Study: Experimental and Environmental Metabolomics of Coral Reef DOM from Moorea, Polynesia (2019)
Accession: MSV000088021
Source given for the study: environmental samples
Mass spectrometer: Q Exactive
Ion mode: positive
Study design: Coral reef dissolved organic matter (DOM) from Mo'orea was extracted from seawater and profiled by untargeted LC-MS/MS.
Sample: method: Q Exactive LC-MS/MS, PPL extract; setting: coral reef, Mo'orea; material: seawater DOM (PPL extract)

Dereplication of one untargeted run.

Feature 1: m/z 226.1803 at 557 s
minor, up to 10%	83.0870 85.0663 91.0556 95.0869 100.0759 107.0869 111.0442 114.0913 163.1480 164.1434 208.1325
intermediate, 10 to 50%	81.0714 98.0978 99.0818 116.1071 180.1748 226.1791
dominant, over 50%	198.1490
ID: Composition C13H24NO2+; not identified further. Estimated probability 0.97.
Annotated peaks: m/z 226.1791 C13H24NO2+ precursor; m/z 198.1490 C11H20NO2+ loss of C2H4; m/z 180.1748 C12H22N+ loss of CH2O2; m/z 164.1434 C11H18N+ loss of C2H6O2; m/z 163.1480 C12H19+ loss of CH5NO2; m/z 116.1071 C6H14NO+ loss of C7H10O

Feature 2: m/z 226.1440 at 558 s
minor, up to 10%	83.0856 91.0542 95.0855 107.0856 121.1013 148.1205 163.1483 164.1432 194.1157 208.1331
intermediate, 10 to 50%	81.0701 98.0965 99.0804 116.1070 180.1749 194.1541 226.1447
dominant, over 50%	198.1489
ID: Composition C12H20NO3+; not identified further. Estimated probability 1.00.
Annotated peaks: m/z 226.1447 C12H20NO3+ precursor; m/z 208.1331 C12H18NO2+ loss of H2O; m/z 198.1489 C11H20NO2+ loss of CO; m/z 164.1432 C11H18N+ loss of CH2O3; m/z 121.1013 C9H13+ loss of C3H7NO3; m/z 116.1070 C6H14NO+ loss of C6H6O2; m/z 107.0856 C8H11+ loss of C4H9NO3; m/z 99.0804 C6H11O+ loss of C6H9NO2; m/z 98.0965 C6H12N+ loss of C6H8O3; m/z 95.0855 C7H11+ loss of C5H9NO3; m/z 91.0542 C7H7+ loss of C5H13NO3; m/z 83.0856 C6H11+ loss of C6H9NO3; m/z 81.0701 C6H9+ loss of C6H11NO3

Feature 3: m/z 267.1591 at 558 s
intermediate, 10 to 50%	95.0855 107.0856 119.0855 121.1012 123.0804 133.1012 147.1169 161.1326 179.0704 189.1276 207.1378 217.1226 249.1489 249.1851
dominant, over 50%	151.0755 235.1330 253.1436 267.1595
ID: Composition C15H23O4+; not identified further. Estimated probability 1.00.
Annotated peaks: m/z 267.1595 C15H23O4+ precursor; m/z 253.1436 C14H21O4+ loss of CH2; m/z 249.1489 C15H21O3+ loss of H2O; m/z 235.1330 C14H19O3+ loss of CH4O; m/z 217.1226 C14H17O2+ loss of CH6O2; m/z 207.1378 C13H19O2+ loss of C2H4O2; m/z 189.1276 C13H17O+ loss of C2H6O3; m/z 179.0704 C10H11O3+ loss of C5H12O; m/z 161.1326 C12H17+ loss of C3H6O4; m/z 151.0755 C9H11O2+ loss of C6H12O2; m/z 147.1169 C11H15+ loss of C4H8O4; m/z 133.1012 C10H13+ loss of C5H10O4; m/z 123.0804 C8H11O+ loss of C7H12O3; m/z 121.1012 C9H13+ loss of C6H10O4; m/z 119.0855 C9H11+ loss of C6H12O4; m/z 107.0856 C8H11+ loss of C7H12O4; m/z 95.0855 C7H11+ loss of C8H12O4

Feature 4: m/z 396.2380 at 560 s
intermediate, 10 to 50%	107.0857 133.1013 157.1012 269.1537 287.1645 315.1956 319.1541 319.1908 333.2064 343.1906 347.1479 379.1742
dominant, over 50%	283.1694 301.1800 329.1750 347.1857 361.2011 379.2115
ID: Likely formula C21H30O6 ([M+NH4]+, ion C21H34NO6+). Estimated probability 0.98.
Annotated peaks: m/z 379.2115 C21H31O6+ loss of NH3; m/z 361.2011 C21H29O5+ loss of H2O + NH3; m/z 347.1857 C20H27O5+ loss of CH7NO; m/z 343.1906 C21H27O4+ loss of 2 H2O + NH3; m/z 333.2064 C20H29O4+ loss of CH5NO2; m/z 329.1750 C20H25O4+ loss of CH9NO2; m/z 319.1908 C19H27O4+ loss of C2H7NO2; m/z 319.1541 C18H23O5+ loss of C3H11NO; m/z 315.1956 C20H27O3+ loss of CH7NO3; m/z 301.1800 C19H25O3+ loss of C2H9NO3; m/z 287.1645 C18H23O3+ loss of C3H11NO3; m/z 283.1694 C19H23O2+ loss of C2H11NO4; m/z 269.1537 C18H21O2+ loss of C3H13NO4; m/z 157.1012 C12H13+; m/z 133.1013 C10H13+; m/z 107.0857 C8H11+

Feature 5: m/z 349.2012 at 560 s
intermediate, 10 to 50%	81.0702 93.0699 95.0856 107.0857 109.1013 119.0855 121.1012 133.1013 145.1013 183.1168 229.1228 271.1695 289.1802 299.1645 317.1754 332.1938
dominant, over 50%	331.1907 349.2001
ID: Composition C20H29O5+; not identified further. Estimated probability 1.00.
Annotated peaks: m/z 349.2001 C20H29O5+ precursor; m/z 331.1907 C20H27O4+ loss of H2O; m/z 317.1754 C19H25O4+ loss of CH4O; m/z 299.1645 C19H23O3+ loss of CH6O2; m/z 289.1802 C18H25O3+ loss of C2H4O2; m/z 271.1695 C18H23O2+ loss of C2H6O3; m/z 229.1228 C15H17O2+ loss of C5H12O3; m/z 183.1168 C14H15+ loss of C6H14O5; m/z 145.1013 C11H13+; m/z 133.1013 C10H13+; m/z 121.1012 C9H13+; m/z 119.0855 C9H11+; m/z 109.1013 C8H13+; m/z 107.0857 C8H11+; m/z 95.0856 C7H11+; m/z 93.0699 C7H9+; m/z 81.0702 C6H9+

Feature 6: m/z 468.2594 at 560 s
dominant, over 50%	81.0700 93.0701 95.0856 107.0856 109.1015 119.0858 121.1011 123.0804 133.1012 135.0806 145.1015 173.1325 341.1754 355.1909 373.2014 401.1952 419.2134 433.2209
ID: Likely formula C24H34O8 ([M+NH4]+, ion C24H38NO8+). Estimated probability 0.94.
Annotated peaks: m/z 433.2209 C24H33O7+ loss of H2O + NH3; m/z 401.1952 C23H29O6+ loss of CH9NO2; m/z 373.2014 C22H29O5+ loss of C2H9NO3; m/z 355.1909 C22H27O4+ loss of C2H11NO4; m/z 341.1754 C21H25O4+ loss of C3H13NO4; m/z 173.1325 C13H17+; m/z 145.1015 C11H13+; m/z 135.0806 C9H11O+; m/z 133.1012 C10H13+; m/z 123.0804 C8H11O+; m/z 121.1011 C9H13+; m/z 119.0858 C9H11+; m/z 109.1015 C8H13+; m/z 107.0856 C8H11+; m/z 95.0856 C7H11+; m/z 93.0701 C7H9+; m/z 81.0700 C6H9+

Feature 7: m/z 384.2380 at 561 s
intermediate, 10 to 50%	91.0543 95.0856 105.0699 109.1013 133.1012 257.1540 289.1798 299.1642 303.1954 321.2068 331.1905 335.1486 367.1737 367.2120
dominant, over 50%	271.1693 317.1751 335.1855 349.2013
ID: Likely formula C20H30O6 ([M+NH4]+, ion C20H34NO6+). Estimated probability 0.98.
Annotated peaks: m/z 367.2120 C20H31O6+ loss of NH3; m/z 349.2013 C20H29O5+ loss of H2O + NH3; m/z 335.1855 C19H27O5+ loss of CH7NO; m/z 331.1905 C20H27O4+ loss of 2 H2O + NH3; m/z 321.2068 C19H29O4+ loss of CH5NO2; m/z 317.1751 C19H25O4+ loss of CH9NO2; m/z 303.1954 C19H27O3+ loss of CH7NO3; m/z 299.1642 C19H23O3+ loss of CH11NO3; m/z 289.1798 C18H25O3+ loss of C2H9NO3; m/z 271.1693 C18H23O2+ loss of C2H11NO4; m/z 257.1540 C17H21O2+ loss of C3H13NO4; m/z 133.1012 C10H13+; m/z 109.1013 C8H13+; m/z 105.0699 C8H9+; m/z 95.0856 C7H11+; m/z 91.0543 C7H7+

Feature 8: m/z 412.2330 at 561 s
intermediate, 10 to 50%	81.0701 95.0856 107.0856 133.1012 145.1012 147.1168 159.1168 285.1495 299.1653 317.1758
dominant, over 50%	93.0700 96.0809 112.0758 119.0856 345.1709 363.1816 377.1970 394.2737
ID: Composition C21H34NO7+; not identified further. Estimated probability 0.98.
Annotated peaks: m/z 377.1970 C21H29O6+ loss of H2O + NH3; m/z 363.1816 C20H27O6+ loss of CH7NO; m/z 345.1709 C20H25O5+ loss of CH9NO2; m/z 317.1758 C19H25O4+ loss of C2H9NO3; m/z 299.1653 C19H23O3+ loss of C2H11NO4; m/z 285.1495 C18H21O3+ loss of C3H13NO4; m/z 159.1168 C12H15+; m/z 147.1168 C11H15+; m/z 145.1012 C11H13+; m/z 133.1012 C10H13+; m/z 119.0856 C9H11+; m/z 107.0856 C8H11+; m/z 95.0856 C7H11+; m/z 93.0700 C7H9+; m/z 81.0701 C6H9+

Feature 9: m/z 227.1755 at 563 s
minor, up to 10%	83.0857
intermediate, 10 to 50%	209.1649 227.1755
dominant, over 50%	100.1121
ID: Composition C12H23N2O2+; not identified further. Estimated probability 1.00.
Annotated peaks: m/z 227.1755 C12H23N2O2+ precursor; m/z 209.1649 C12H21N2O+ loss of H2O; m/z 100.1121 C6H14N+ loss of C6H9NO2; m/z 83.0857 C6H11+ loss of C6H12N2O2

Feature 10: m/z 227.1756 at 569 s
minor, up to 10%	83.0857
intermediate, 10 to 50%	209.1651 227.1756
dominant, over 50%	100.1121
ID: Composition C12H23N2O2+; not identified further. Estimated probability 1.00.
Annotated peaks: m/z 227.1756 C12H23N2O2+ precursor; m/z 209.1651 C12H21N2O+ loss of H2O; m/z 100.1121 C6H14N+ loss of C6H9NO2; m/z 83.0857 C6H11+ loss of C6H12N2O2

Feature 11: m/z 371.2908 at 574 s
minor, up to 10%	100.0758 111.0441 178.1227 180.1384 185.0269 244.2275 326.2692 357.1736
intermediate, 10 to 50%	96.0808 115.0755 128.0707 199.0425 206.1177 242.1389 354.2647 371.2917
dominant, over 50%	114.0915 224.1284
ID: Likely formula C20H38N2O4 ([M+H]+, ion C20H39N2O4+). Likely class: Fatty Acyls. Estimated probability 0.98.
Annotated peaks: m/z 371.2917 C20H39N2O4+ precursor; m/z 354.2647 C20H36NO4+ loss of NH3; m/z 326.2692 C19H36NO3+ loss of CH3NO; m/z 244.2275 C14H30NO2+ loss of C6H9NO2; m/z 242.1389 C12H20NO4+ loss of C8H19N; m/z 180.1384 C11H18NO+ loss of C9H21NO3; m/z 178.1227 C11H16NO+ loss of C9H23NO3; m/z 128.0707 C6H10NO2+; m/z 115.0755 C6H11O2+; m/z 114.0915 C6H12NO+; m/z 111.0441 C6H7O2+; m/z 100.0758 C5H10NO+; m/z 96.0808 C6H10N+

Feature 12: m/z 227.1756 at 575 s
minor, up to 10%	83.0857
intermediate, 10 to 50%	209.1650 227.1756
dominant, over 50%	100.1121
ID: Composition C12H23N2O2+; not identified further. Estimated probability 1.00.
Annotated peaks: m/z 227.1756 C12H23N2O2+ precursor; m/z 209.1650 C12H21N2O+ loss of H2O; m/z 100.1121 C6H14N+ loss of C6H9NO2; m/z 83.0857 C6H11+ loss of C6H12N2O2

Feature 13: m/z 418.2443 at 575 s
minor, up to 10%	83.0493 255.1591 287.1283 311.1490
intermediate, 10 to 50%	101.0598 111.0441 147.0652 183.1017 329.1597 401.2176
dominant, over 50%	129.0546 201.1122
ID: C20H32O8, [M+NH4]+: (AA-BD)2 cylic or an isomer (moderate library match). O=C1CCCCC(=O)OCCCCOC(=O)CCCCC(=O)OCCCCO1.
Annotated peaks: m/z 401.2176 C20H33O8+ loss of NH3; m/z 255.1591 C14H23O4+ loss of C6H13NO4; m/z 201.1122 C10H17O4+; m/z 183.1017 C10H15O3+; m/z 147.0652 C6H11O4+; m/z 129.0546 C6H9O3+; m/z 111.0441 C6H7O2+; m/z 101.0598 C5H9O2+; m/z 83.0493 C5H7O+

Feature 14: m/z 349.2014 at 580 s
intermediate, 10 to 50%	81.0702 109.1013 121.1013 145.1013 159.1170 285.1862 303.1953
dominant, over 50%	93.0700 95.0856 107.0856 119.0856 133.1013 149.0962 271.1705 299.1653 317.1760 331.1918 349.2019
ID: Composition C20H29O5+; not identified further. Estimated probability 1.00.
Annotated peaks: m/z 349.2019 C20H29O5+ precursor; m/z 331.1918 C20H27O4+ loss of H2O; m/z 317.1760 C19H25O4+ loss of CH4O; m/z 303.1953 C19H27O3+ loss of CH2O2; m/z 299.1653 C19H23O3+ loss of CH6O2; m/z 159.1170 C12H15+ loss of C8H14O5; m/z 149.0962 C10H13O+; m/z 145.1013 C11H13+; m/z 133.1013 C10H13+; m/z 121.1013 C9H13+; m/z 119.0856 C9H11+; m/z 109.1013 C8H13+; m/z 107.0856 C8H11+; m/z 95.0856 C7H11+; m/z 93.0700 C7H9+; m/z 81.0702 C6H9+

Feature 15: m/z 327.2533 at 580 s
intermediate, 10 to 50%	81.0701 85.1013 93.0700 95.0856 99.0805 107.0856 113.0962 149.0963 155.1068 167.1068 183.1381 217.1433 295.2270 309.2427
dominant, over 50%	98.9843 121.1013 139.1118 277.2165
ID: Likely formula C19H34O4 ([M+H]+, ion C19H35O4+). Likely class: Fatty Acyls. Estimated probability 0.95.
Annotated peaks: m/z 309.2427 C19H33O3+ loss of H2O; m/z 295.2270 C18H31O3+ loss of CH4O; m/z 277.2165 C18H29O2+ loss of CH6O2; m/z 217.1433 C11H21O4+ loss of C8H14; m/z 183.1381 C11H19O2+ loss of C8H16O2; m/z 167.1068 C10H15O2+ loss of C9H20O2; m/z 155.1068 C9H15O2+ loss of C10H20O2; m/z 149.0963 C10H13O+ loss of C9H22O3; m/z 139.1118 C9H15O+ loss of C10H20O3; m/z 121.1013 C9H13+; m/z 113.0962 C7H13O+; m/z 107.0856 C8H11+; m/z 99.0805 C6H11O+; m/z 95.0856 C7H11+; m/z 93.0700 C7H9+; m/z 85.1013 C6H13+; m/z 81.0701 C6H9+

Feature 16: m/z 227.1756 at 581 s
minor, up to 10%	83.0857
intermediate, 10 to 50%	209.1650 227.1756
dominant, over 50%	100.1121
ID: Composition C12H23N2O2+; not identified further. Estimated probability 1.00.
Annotated peaks: m/z 227.1756 C12H23N2O2+ precursor; m/z 209.1650 C12H21N2O+ loss of H2O; m/z 100.1121 C6H14N+ loss of C6H9NO2; m/z 83.0857 C6H11+ loss of C6H12N2O2

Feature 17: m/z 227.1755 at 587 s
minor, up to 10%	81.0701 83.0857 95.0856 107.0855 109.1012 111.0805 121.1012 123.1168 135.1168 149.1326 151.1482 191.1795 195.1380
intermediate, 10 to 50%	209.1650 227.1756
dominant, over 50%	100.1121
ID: Composition C12H23N2O2+; not identified further. Estimated probability 0.97.
Annotated peaks: m/z 227.1756 C12H23N2O2+ precursor; m/z 209.1650 C12H21N2O+ loss of H2O; m/z 151.1482 C11H19+ loss of CH4N2O2; m/z 149.1326 C11H17+ loss of CH6N2O2; m/z 135.1168 C10H15+ loss of C2H8N2O2; m/z 121.1012 C9H13+ loss of C3H10N2O2; m/z 109.1012 C8H13+ loss of C4H10N2O2; m/z 100.1121 C6H14N+ loss of C6H9NO2; m/z 95.0856 C7H11+ loss of C5H12N2O2; m/z 83.0857 C6H11+ loss of C6H12N2O2

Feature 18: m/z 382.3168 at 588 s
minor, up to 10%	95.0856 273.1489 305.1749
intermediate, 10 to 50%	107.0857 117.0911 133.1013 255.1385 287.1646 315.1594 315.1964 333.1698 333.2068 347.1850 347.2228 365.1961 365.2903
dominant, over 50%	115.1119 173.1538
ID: Likely formula C19H40O6 ([M+NH4]+, ion C19H44NO6+). Likely class: Organooxygen compounds. Estimated probability 0.98.
Annotated peaks: m/z 365.2903 C19H41O6+ loss of NH3; m/z 173.1538 C10H21O2+; m/z 133.1013 C10H13+; m/z 117.0911 C6H13O2+; m/z 115.1119 C7H15O+; m/z 107.0857 C8H11+; m/z 95.0856 C7H11+

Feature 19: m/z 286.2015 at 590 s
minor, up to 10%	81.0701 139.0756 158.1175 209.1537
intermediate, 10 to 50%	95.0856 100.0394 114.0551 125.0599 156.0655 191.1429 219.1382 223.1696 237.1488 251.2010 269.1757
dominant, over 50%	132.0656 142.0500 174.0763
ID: Composition C15H28NO4+; not identified further. Likely class: Carboxylic acids and derivatives. Estimated probability 0.97.
Annotated peaks: m/z 269.1757 C15H25O4+ loss of NH3; m/z 237.1488 C14H21O3+ loss of CH7NO; m/z 223.1696 C14H23O2+ loss of CH5NO2; m/z 219.1382 C14H19O2+ loss of CH9NO2; m/z 209.1537 C13H21O2+ loss of C2H7NO2; m/z 191.1429 C13H19O+ loss of C2H9NO3; m/z 174.0763 C7H12NO4+ loss of C8H16; m/z 158.1175 C8H16NO2+ loss of C7H12O2; m/z 156.0655 C7H10NO3+ loss of C8H18O; m/z 142.0500 C6H8NO3+ loss of C9H20O; m/z 139.0756 C8H11O2+ loss of C7H17NO2; m/z 132.0656 C5H10NO3+ loss of C10H18O; m/z 125.0599 C7H9O2+ loss of C8H19NO2; m/z 114.0551 C5H8NO2+ loss of C10H20O2; m/z 100.0394 C4H6NO2+ loss of C11H22O2; m/z 95.0856 C7H11+ loss of C8H17NO4; m/z 81.0701 C6H9+

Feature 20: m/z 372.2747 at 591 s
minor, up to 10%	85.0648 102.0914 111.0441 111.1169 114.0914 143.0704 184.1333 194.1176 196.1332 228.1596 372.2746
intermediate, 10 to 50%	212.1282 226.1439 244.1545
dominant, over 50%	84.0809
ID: Tentative composition C20H38NO5+. Estimated probability 0.80.
Annotated peaks: m/z 372.2746 C20H38NO5+ precursor; m/z 244.1545 C12H22NO4+ loss of C8H16O; m/z 228.1596 C12H22NO3+ loss of C8H16O2; m/z 226.1439 C12H20NO3+ loss of C8H18O2; m/z 212.1282 C11H18NO3+ loss of C9H20O2; m/z 194.1176 C11H16NO2+ loss of C9H22O3; m/z 184.1333 C10H18NO2+ loss of C10H20O3; m/z 114.0914 C6H12NO+; m/z 111.1169 C8H15+; m/z 84.0809 C5H10N+

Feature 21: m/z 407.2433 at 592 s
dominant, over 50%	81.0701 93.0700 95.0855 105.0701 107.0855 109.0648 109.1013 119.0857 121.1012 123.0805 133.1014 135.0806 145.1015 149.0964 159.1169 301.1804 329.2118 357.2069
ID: Likely formula C23H34O6 ([M+H]+, ion C23H35O6+). Estimated probability 0.85.
Annotated peaks: m/z 357.2069 C22H29O4+ loss of CH6O2; m/z 329.2118 C21H29O3+ loss of C2H6O3; m/z 301.1804 C19H25O3+ loss of C4H10O3; m/z 159.1169 C12H15+; m/z 149.0964 C10H13O+; m/z 145.1015 C11H13+; m/z 135.0806 C9H11O+; m/z 133.1014 C10H13+; m/z 123.0805 C8H11O+; m/z 121.1012 C9H13+; m/z 119.0857 C9H11+; m/z 109.1013 C8H13+; m/z 109.0648 C7H9O+; m/z 107.0855 C8H11+; m/z 105.0701 C8H9+; m/z 95.0855 C7H11+; m/z 93.0700 C7H9+; m/z 81.0701 C6H9+

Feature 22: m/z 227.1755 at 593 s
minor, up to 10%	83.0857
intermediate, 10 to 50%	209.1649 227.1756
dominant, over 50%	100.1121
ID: Composition C12H23N2O2+; not identified further. Estimated probability 1.00.
Annotated peaks: m/z 227.1756 C12H23N2O2+ precursor; m/z 209.1649 C12H21N2O+ loss of H2O; m/z 100.1121 C6H14N+ loss of C6H9NO2; m/z 83.0857 C6H11+ loss of C6H12N2O2

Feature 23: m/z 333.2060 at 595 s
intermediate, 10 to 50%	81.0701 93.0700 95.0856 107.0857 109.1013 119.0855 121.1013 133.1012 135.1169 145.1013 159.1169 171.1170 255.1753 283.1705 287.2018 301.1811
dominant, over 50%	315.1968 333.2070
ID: Composition C20H29O4+; not identified further. Estimated probability 1.00.
Annotated peaks: m/z 333.2070 C20H29O4+ precursor; m/z 315.1968 C20H27O3+ loss of H2O; m/z 301.1811 C19H25O3+ loss of CH4O; m/z 287.2018 C19H27O2+ loss of CH2O2; m/z 283.1705 C19H23O2+ loss of CH6O2; m/z 255.1753 C18H23O+ loss of C2H6O3; m/z 171.1170 C13H15+ loss of C7H14O4; m/z 159.1169 C12H15+ loss of C8H14O4; m/z 145.1013 C11H13+ loss of C9H16O4; m/z 135.1169 C10H15+ loss of C10H14O4; m/z 133.1012 C10H13+; m/z 121.1013 C9H13+; m/z 119.0855 C9H11+; m/z 109.1013 C8H13+; m/z 107.0857 C8H11+; m/z 95.0856 C7H11+; m/z 93.0700 C7H9+; m/z 81.0701 C6H9+

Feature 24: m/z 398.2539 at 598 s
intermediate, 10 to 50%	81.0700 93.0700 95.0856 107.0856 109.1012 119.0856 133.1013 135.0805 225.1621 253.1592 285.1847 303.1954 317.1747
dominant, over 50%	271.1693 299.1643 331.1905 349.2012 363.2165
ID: Likely formula C21H32O6 ([M+NH4]+, ion C21H36NO6+). Estimated probability 0.98.
Annotated peaks: m/z 363.2165 C21H31O5+ loss of H2O + NH3; m/z 349.2012 C20H29O5+ loss of CH7NO; m/z 331.1905 C20H27O4+ loss of CH9NO2; m/z 317.1747 C19H25O4+ loss of C2H11NO2; m/z 303.1954 C19H27O3+ loss of C2H9NO3; m/z 299.1643 C19H23O3+ loss of C2H13NO3; m/z 285.1847 C19H25O2+ loss of C2H11NO4; m/z 271.1693 C18H23O2+ loss of C3H13NO4; m/z 253.1592 C18H21O+ loss of C3H15NO5; m/z 135.0805 C9H11O+; m/z 133.1013 C10H13+; m/z 119.0856 C9H11+; m/z 109.1012 C8H13+; m/z 107.0856 C8H11+; m/z 95.0856 C7H11+; m/z 93.0700 C7H9+; m/z 81.0700 C6H9+

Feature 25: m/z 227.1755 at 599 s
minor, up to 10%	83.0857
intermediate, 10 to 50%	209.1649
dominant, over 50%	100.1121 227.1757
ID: Composition C12H23N2O2+; not identified further. Estimated probability 1.00.
Annotated peaks: m/z 227.1757 C12H23N2O2+ precursor; m/z 209.1649 C12H21N2O+ loss of H2O; m/z 100.1121 C6H14N+ loss of C6H9NO2; m/z 83.0857 C6H11+ loss of C6H12N2O2

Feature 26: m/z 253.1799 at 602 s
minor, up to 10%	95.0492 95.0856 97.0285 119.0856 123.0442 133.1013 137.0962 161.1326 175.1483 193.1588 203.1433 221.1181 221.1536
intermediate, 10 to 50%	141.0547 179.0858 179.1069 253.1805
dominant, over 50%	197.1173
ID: Composition C15H25O3+; not identified further. Estimated probability 1.00.
Annotated peaks: m/z 253.1805 C15H25O3+ precursor; m/z 221.1536 C14H21O2+ loss of CH4O; m/z 203.1433 C14H19O+ loss of CH6O2; m/z 197.1173 C11H17O3+ loss of C4H8; m/z 193.1588 C13H21O+ loss of C2H4O2; m/z 179.1069 C11H15O2+ loss of C4H10O; m/z 175.1483 C13H19+ loss of C2H6O3; m/z 161.1326 C12H17+ loss of C3H8O3; m/z 141.0547 C7H9O3+ loss of C8H16; m/z 137.0962 C9H13O+ loss of C6H12O2; m/z 133.1013 C10H13+ loss of C5H12O3; m/z 123.0442 C7H7O2+ loss of C8H18O; m/z 119.0856 C9H11+ loss of C6H14O3; m/z 97.0285 C5H5O2+ loss of C10H20O; m/z 95.0856 C7H11+ loss of C8H14O3; m/z 95.0492 C6H7O+ loss of C9H18O2

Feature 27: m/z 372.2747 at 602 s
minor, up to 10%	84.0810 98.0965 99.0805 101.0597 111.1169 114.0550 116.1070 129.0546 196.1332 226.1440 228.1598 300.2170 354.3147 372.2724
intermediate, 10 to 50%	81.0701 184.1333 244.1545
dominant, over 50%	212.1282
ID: Tentative composition C20H38NO5+. Estimated probability 0.82.
Annotated peaks: m/z 372.2724 C20H38NO5+ precursor; m/z 244.1545 C12H22NO4+ loss of C8H16O; m/z 228.1598 C12H22NO3+ loss of C8H16O2; m/z 212.1282 C11H18NO3+ loss of C9H20O2; m/z 196.1332 C11H18NO2+ loss of C9H20O3; m/z 184.1333 C10H18NO2+ loss of C10H20O3; m/z 129.0546 C6H9O3+; m/z 114.0550 C5H8NO2+; m/z 111.1169 C8H15+; m/z 101.0597 C5H9O2+; m/z 99.0805 C6H11O+; m/z 98.0965 C6H12N+; m/z 84.0810 C5H10N+; m/z 81.0701 C6H9+

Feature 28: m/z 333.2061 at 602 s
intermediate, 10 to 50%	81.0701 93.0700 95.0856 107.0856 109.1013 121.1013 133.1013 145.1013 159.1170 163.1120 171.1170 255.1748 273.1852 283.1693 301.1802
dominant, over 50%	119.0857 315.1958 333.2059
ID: Composition C20H29O4+; not identified further. Estimated probability 1.00.
Annotated peaks: m/z 333.2059 C20H29O4+ precursor; m/z 315.1958 C20H27O3+ loss of H2O; m/z 301.1802 C19H25O3+ loss of CH4O; m/z 283.1693 C19H23O2+ loss of CH6O2; m/z 273.1852 C18H25O2+ loss of C2H4O2; m/z 255.1748 C18H23O+ loss of C2H6O3; m/z 171.1170 C13H15+ loss of C7H14O4; m/z 163.1120 C11H15O+ loss of C9H14O3; m/z 159.1170 C12H15+ loss of C8H14O4; m/z 145.1013 C11H13+ loss of C9H16O4; m/z 133.1013 C10H13+; m/z 121.1013 C9H13+; m/z 119.0857 C9H11+; m/z 109.1013 C8H13+; m/z 107.0856 C8H11+; m/z 95.0856 C7H11+; m/z 93.0700 C7H9+; m/z 81.0701 C6H9+

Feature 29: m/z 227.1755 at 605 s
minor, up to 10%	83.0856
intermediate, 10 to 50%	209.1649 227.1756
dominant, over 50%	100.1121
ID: Composition C12H23N2O2+; not identified further. Estimated probability 1.00.
Annotated peaks: m/z 227.1756 C12H23N2O2+ precursor; m/z 209.1649 C12H21N2O+ loss of H2O; m/z 100.1121 C6H14N+ loss of C6H9NO2; m/z 83.0856 C6H11+ loss of C6H12N2O2
